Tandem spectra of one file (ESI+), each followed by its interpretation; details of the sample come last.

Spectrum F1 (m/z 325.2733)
55.0547/295 C4H7+
57.0704/137 C4H9+
67.0548/260 C5H7+
69.0703/669 C5H9+
71.0495/169 C4H7O+
81.0700/928 C6H9+
83.0493/615 C5H7O+
83.0858/342 C6H11+
85.0649/193 C5H9O+
91.0543/172 C7H7+
93.0699/985 C7H9+
95.0493/848
95.0856/999 C7H11+
97.0649/213 C6H9O+
97.1014/158 C7H13+
105.0700/223 C8H9+
107.0857/508 C8H11+
109.0648/390
109.1012/544 C8H13+
111.0805/321 C7H11O+
119.0857/201 C9H11+
121.1012/488 C9H13+
123.1167/505 C9H15+
127.0753/165
133.1013/152 C10H13+
135.1168/412 C10H15+
137.0963/151
137.1326/248 C10H17+
139.1122/194 C9H15O+
149.1329/324 C11H17+
159.1173/144 C12H15+
163.1116/165 C11H15O+
193.1336/352
289.2523/159 C20H33O+ loss of 2 H2O
307.2622/488 C20H35O2+ loss of H2O
325.2743/251 C20H37O3+ (precursor)
Interpretation: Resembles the [M+H-H2O]+ spectrum of FA 18:1;O2 (m/z 297.2424); the precursor differs by +C2H4. Ion formula C20H37O3+. Likely change: C2H4 more (chain two carbons longer, or two methyls). The link is tentative. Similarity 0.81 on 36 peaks. tR 220 s.

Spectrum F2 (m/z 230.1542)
55.0546/8 C4H7+
67.0546/14 C5H7+
69.0702/36 C5H9+
81.0699/10 C6H9+
93.0696/9 C7H9+
98.9753/7
107.0855/23 C8H11+
109.1011/24 C8H13+
119.0849/7 C9H11+
133.1007/7 C10H13+ loss of C5H7NO
135.1175/6 C10H15+ loss of C5H5NO
184.0280/7
184.0886/7
187.0982/7
202.1224/153 C13H16NO+ loss of C2H4
213.1276/10 C15H17O+ loss of NH3
215.1313/30 C14H17NO+•
230.1539/999 C15H20NO+ (precursor)
Interpretation: Composition C15H20NO+; not identified further. tR 213 s.

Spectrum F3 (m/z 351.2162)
69.0701/44 C5H9+
79.0544/104 C6H7+
81.0700/111 C6H9+
91.0543/43 C7H7+
93.0698/147 C7H9+
95.0492/113 C6H7O+
95.0854/110 C7H11+
99.0439/92 C5H7O2+
105.0699/110 C8H9+
107.0856/113 C8H11+
109.0648/40 C7H9O+
109.1013/35 C8H13+
117.0700/42 C9H9+
119.0854/99 C9H11+
121.0647/46 C8H9O+
121.1016/89 C9H13+
123.1169/98 C9H15+
131.0858/92 C10H11+
133.1012/37 C10H13+
135.0805/47 C9H11O+
137.0958/44 C9H13O+
141.0692/38 C11H9+
143.0857/45 C11H11+
145.1014/49 C11H13+
147.0805/36 C10H11O+
147.1171/42 C11H15+
151.1118/97 C10H15O+
159.1169/38 C12H15+
161.0962/83 C11H13O+
162.0547/94
163.1116/36 C11H15O+
165.1276/45 C11H17O+
173.0967/38 C12H13O+
315.1951/134 C20H27O3+ loss of 2 H2O
333.2055/149 C20H29O4+ loss of H2O
351.2148/999 C20H31O5+ (precursor)
Interpretation: C20H31O5+; most likely C20H30O5 as [M+H]+. No structure assigned. tR 228 s.

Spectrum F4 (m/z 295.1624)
55.0548/13 C4H7+
57.0340/15 C3H5O+
65.9503/12
69.0704/23 C5H9+
79.0544/21 C6H7+
81.0702/56 C6H9+
83.0493/16 C5H7O+
83.0856/22 C6H11+
85.0284/16 C4H5O2+
85.0650/20 C5H9O+
93.0702/25 C7H9+
95.0855/23 C7H11+
107.0857/26 C8H11+
109.0649/20 C7H9O+
109.1013/25 C8H13+
119.0854/20 C9H11+
120.0813/54 C8H10N+
121.1010/46 C9H13+
123.0532/18 C4H8N2NaO+
125.0965/18 C8H13O+
131.0846/13
133.1019/19 C10H13+
135.0813/15 C9H11O+
137.0970/18 C9H13O+
147.1173/15 C11H15+
149.0970/15 C10H13O+
151.0481/139 C5H8N2NaO2+
152.0319/147 C5H7NNaO3+
163.0754/50 C10H11O2+
166.0854/14 C9H12NO2+
169.0586/155 C5H10N2NaO3+
234.1141/15
276.1980/26
278.1370/81 C13H21NNaO4+ loss of NH3
278.1858/15
295.1619/999 C13H24N2NaO4+ (precursor)
Interpretation: C13H24N2NaO4+; most likely C13H24N2O4 as [M+Na]+. No structure assigned. Class: Carboxylic acids and derivatives. tR 219 s.

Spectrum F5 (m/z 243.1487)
86.0964/7 C5H12N+
109.1007/5 C8H13+
175.0869/13 C10H11N2O+ loss of C5H8
214.1059/5
214.1229/23 C14H16NO+ loss of CH3N
215.1189/19 C13H15N2O+ loss of C2H4
228.1260/100 C14H16N2O+•
243.1492/999 C15H19N2O+ (precursor)
Interpretation: C15H19N2O+; most likely C15H18N2O as [M+H]+. No structure assigned. tR 229 s.
Candidates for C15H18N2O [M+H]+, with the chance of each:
- COc1ccc2nc3c(c(N)c2c1)CCCCC3: 0.22
- 3-(4-methoxyphenyl)-2-methyl-4,5,6,7-tetrahydroindazole, COc1ccc(-c2c3c(nn2C)CCCC3)cc1: 0.05
- COc1cccc2c(N)c3c(nc12)CCCCC3: 0.03
- none of these: 0.70

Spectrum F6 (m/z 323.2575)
55.0548/60 C4H7+
67.0546/62 C5H7+
69.0702/219 C5H9+
79.0546/56 C6H7+
81.0700/386 C6H9+
83.0856/70 C6H11+
85.0649/63
93.0700/178 C7H9+
95.0492/905 C6H7O+
95.0856/300 C7H11+
97.0647/93 C6H9O+
97.1014/63 C7H13+
105.0699/76 C8H9+
107.0854/219 C8H11+
109.0648/999 C7H9O+
109.1013/275 C8H13+
111.0802/108 C7H11O+
119.0855/88 C9H11+
121.1012/162 C9H13+
123.1170/175 C9H15+
125.0964/61 C8H13O+
127.0750/75
133.1012/105 C10H13+
135.0804/603 C9H11O+
135.1167/98 C10H15+
137.0958/83 C9H13O+
137.1326/94 C10H17+
139.1117/128 C9H15O+
149.0963/60
149.1328/58 C11H17+
151.1117/151 C10H15O+
167.1069/141
179.1064/133
287.2373/59 C20H31O+ loss of 2 H2O
305.2475/97 C20H33O2+ loss of H2O
323.2579/149 C20H35O3+ (precursor)
Interpretation: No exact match. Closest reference: FA 18:3;O ([M+H]+ 295.2268), shifted by +28.0313 (+C2H4). Formula C20H34O3, [M+H]+. The link is tentative. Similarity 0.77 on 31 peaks. tR 211 s.

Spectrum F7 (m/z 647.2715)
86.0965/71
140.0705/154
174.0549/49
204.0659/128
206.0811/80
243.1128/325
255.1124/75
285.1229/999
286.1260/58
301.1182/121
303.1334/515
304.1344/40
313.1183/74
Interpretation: Unassigned. tR 227 s.

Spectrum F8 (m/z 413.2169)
107.0854/76 C8H11+
121.1014/50 C9H13+
133.1012/999 C10H13+
134.1048/58
135.0805/50 C9H11O+
137.0961/386 C9H13O+
145.0284/65 C9H5O2+
147.0444/73 C9H7O2+
148.0477/55
149.1326/92 C11H17+
173.1325/59 C13H17+
177.0547/173 C10H9O3+
178.0578/152
191.1430/350 C13H19O+
209.1535/44 C13H21O2+
236.1480/47
366.1339/41
379.1427/50
395.2409/87
Interpretation: C21H33O8+; most likely C21H32O8 as [M+H]+. No structure assigned. Class: Fatty Acyls. tR 219 s.
Candidates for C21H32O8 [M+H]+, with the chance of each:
- CC(=O)OCC1OC(OC(C)C=CC2C(C)=CC(=O)CC2(C)C)C(O)C(O)C1O: 0.21
- none of these: 0.79

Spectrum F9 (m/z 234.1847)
150.0915/108 C9H12NO+ loss of C6H12
178.1227/999 C11H16NO+ loss of C4H8
179.1260/46
234.1852/387 C15H24NO+ (precursor)
Interpretation: C15H24NO+; most likely C15H23NO as [M+H]+. No structure assigned. tR 223 s.

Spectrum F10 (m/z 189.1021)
145.0887/46 C10H11N+•
161.0710/407 C9H9N2O+ loss of C2H4
173.0836/199 C11H11NO+•
174.0255/35
174.0873/44
189.1022/999 C11H13N2O+ (precursor)
Interpretation: C11H13N2O+; most likely C11H12N2O as [M+H]+. No structure assigned. tR 217 s.

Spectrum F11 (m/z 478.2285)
57.0704/61 C4H9+
69.0338/167 C4H5O+
79.0543/90 C6H7+
81.0336/80 C5H5O+
85.0285/227 C4H5O2+
87.0079/61 C3H3O3+
93.0699/124 C7H9+
97.0284/356 C5H5O2+
99.0440/105 C5H7O2+
105.0183/112 C3H5O4+
107.0854/62 C8H11+
109.0284/59 C6H5O2+
125.0597/178 C7H9O2+
127.0390/608 C6H7O3+
133.1011/116 C10H13+
135.1168/999 C10H15+
136.1204/61
139.0753/146 C8H11O2+
145.0496/291 C6H9O4+
149.1325/110 C11H17+
151.0390/143 C8H7O3+
159.1172/52 C12H15+
177.1275/185 C12H17O+
195.1380/655 C12H19O2+
196.1410/42
231.0503/153 C9H11O7+
249.0598/49 C9H13O8+
447.3456/56
Interpretation: C21H36NO11+; most likely C21H32O11 as [M+NH4]+. No structure assigned. tR 214 s.
Candidates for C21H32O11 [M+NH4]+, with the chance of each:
- CCC=CCC1C(CC(=O)O)CCC1OC1OC(COC(=O)CC(=O)O)C(O)C(O)C1O (in silico): 0.12
- none of these: 0.88

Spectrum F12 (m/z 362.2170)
57.0340/57 C3H5O+
67.0546/60 C5H7+
69.0700/107 C5H9+
73.0287/361
79.0544/132 C6H7+
81.0700/130 C6H9+
83.0493/63 C5H7O+
93.0699/159 C7H9+
95.0491/54 C6H7O+
95.0856/107 C7H11+
97.0285/76 C5H5O2+
97.0646/94 C6H9O+
99.0804/59
107.0855/109 C8H11+
115.0390/125 C5H7O3+
115.0755/61
119.0855/57 C9H11+
121.1013/61 C9H13+
125.0598/182 C7H9O2+
125.0964/66
133.0496/69
133.1012/123 C10H13+
135.1168/999 C10H15+
136.1200/53
137.0958/70
139.0755/165 C8H11O2+
147.1165/56 C11H15+
149.1326/121 C11H17+
153.0915/54 C9H13O2+
159.1166/81 C12H15+
177.1276/219 C12H17O+
195.1380/897 C12H19O2+
196.1422/61
251.1638/66
291.1951/155
309.2046/83
Interpretation: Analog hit: 2-[2-[(Z)-pent-2-enyl]-3-[3,4,5-trihydroxy-6-(hydroxymethyl)oxan-2-yl]oxycyclopentyl]acetic acid | CCC=CCC1C(CC(=O)O)CCC1OC1OC(CO)C(O)C(O)C1O | [M+NH4]+ | delta -30.0106 | -CH2O. Formula C17H28O7, [M+NH4]+. The formula is firmer than the structure. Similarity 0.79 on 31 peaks. tR 217 s.

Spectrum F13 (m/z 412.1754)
107.0855/80 C8H11+
109.1012/42 C8H13+
121.1011/54 C9H13+
133.1012/872 C10H13+
135.0807/59 C9H11O+
137.0961/341 C9H13O+
149.1329/101 C11H17+
173.1326/54 C13H17+
177.0544/68 C10H9O3+
191.1428/362 C13H19O+
209.1538/44 C13H21O2+
364.1175/127 C21H18NO5+ loss of C2H8O
366.1340/482 C21H20NO5+ loss of C2H6O
367.1389/141
379.1416/931 C22H21NO5+•
380.1451/135
382.1652/206 C22H24NO5+ loss of CH2O
394.1647/176 C23H24NO5+ loss of H2O
395.2415/41
397.1522/586 C22H23NO6+•
398.1548/100
412.1760/999 C23H26NO6+ (precursor)
Interpretation: C23H26NO6+; most likely C23H25NO6 as [M+H]+. No structure assigned. tR 218 s.

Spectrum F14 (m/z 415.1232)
69.0338/55 C4H5O+
81.0337/130 C5H5O+
97.0285/57 C5H5O2+
109.0285/864 C6H5O2+
127.0390/999 C6H7O3+
139.0390/46 C7H7O3+
169.0495/81 C8H9O4+
181.0496/123 C9H9O4+
Interpretation: Best ion formula, uncertain: C18H23O11+. tR 214 s.

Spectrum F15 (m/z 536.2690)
69.0339/53 C4H5O+
70.0654/156
72.0812/63
81.0335/45 C5H5O+
83.0490/44 C5H7O+
84.0810/153
85.0285/655 C4H5O2+
86.0966/272
97.0286/154 C5H5O2+
99.0440/139 C5H7O2+
103.0390/801 C4H7O3+
107.0853/55 C8H11+
109.0283/67 C6H5O2+
109.0648/46 C7H9O+
120.0806/136
121.1013/83 C9H13+
123.1170/55 C9H15+
127.0391/999 C6H7O3+
129.1023/80
133.1015/44 C10H13+
135.1171/53 C10H15+
145.0496/548 C6H9O4+
163.0602/602 C6H11O5+
177.0553/61 C10H9O3+
181.0505/88 C9H9O4+
183.0650/130 C9H11O4+
184.0728/77
187.0607/43 C8H11O5+
195.1387/54 C12H19O2+
206.0554/200
255.0646/77 C15H11O4+
303.2339/41
307.1020/89 C12H19O9+
321.2424/132 C20H33O3+
447.3453/63
461.3627/43
Interpretation: Composition C24H42NO12+; not identified further. tR 221 s.

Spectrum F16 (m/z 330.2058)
72.0811/60 C4H10N+
79.0546/72 C6H7+
85.0287/67 C4H5O2+
86.0965/198 C5H12N+
93.0700/70 C7H9+
105.0700/59 C8H9+
107.0493/65 C7H7O+
107.0854/62 C8H11+
109.1016/105 C8H13+
117.0336/61 C8H5O+
121.1013/64 C9H13+
125.0958/59 C8H13O+
133.1015/65 C10H13+
134.0968/82 C9H12N+
137.0599/264 C8H9O2+
145.0288/410 C9H5O2+
146.0326/66
146.0966/109 C10H12N+
147.1171/62 C11H15+
149.0601/200 C9H9O2+
151.0390/232 C8H7O3+
151.0754/561 C9H11O2+
163.0754/59 C10H11O2+
165.0911/65 C10H13O2+
177.0544/608 C10H9O3+
189.0900/112
216.1384/240 C14H18NO+
227.1079/90 C15H15O2+
261.0276/87
283.1064/59
287.1274/117
311.0996/82
312.1038/217
312.1956/218 C20H26NO2+ loss of H2O
315.3808/55
330.2066/999 C20H28NO3+ (precursor)
Interpretation: Best ion formula, uncertain: C20H28NO3+. tR 212 s.
Candidates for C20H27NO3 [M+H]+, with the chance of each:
- COc1cc(C=CC(=O)NCC=C(C)CCC=C(C)C)ccc1O: 0.18
- none of these: 0.82

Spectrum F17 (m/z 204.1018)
70.0290/59 C3H4NO+
131.0855/71 C10H11+ loss of C2H3NO2
159.0803/104 C11H11O+ loss of CH3NO
161.0837/999 C10H11NO+•
176.1071/470 C11H14NO+ loss of CO
189.0788/106 C11H11NO2+•
204.1021/567 C12H14NO2+ (precursor)
Interpretation: Composition C12H14NO2+; not identified further. tR 230 s.

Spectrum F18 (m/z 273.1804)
57.0704/133 C4H9+ (piece *CCCC)
83.0605/138 C4H7N2+
84.0445/224 C4H6NO+
101.0710/79 C4H9N2O+
127.1118/74 C8H15O+ (piece *C(=O)CCCCCCC)
129.0659/377 C5H9N2O2+
130.0500/999 C5H8NO3+ (piece *C(CCC(N)=O)C(=O)O)
144.1384/126 C8H18NO+ (piece *NC(=O)CCCCCCC)
147.0765/339 C5H11N2O3+ (piece *NC(CCC(N)=O)C(=O)O)
Interpretation: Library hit: CCCCCCCC(=O)NC(CCC(N)=O)C(=O)O; C13H24N2O4; [M+H]+. tR 217 s.
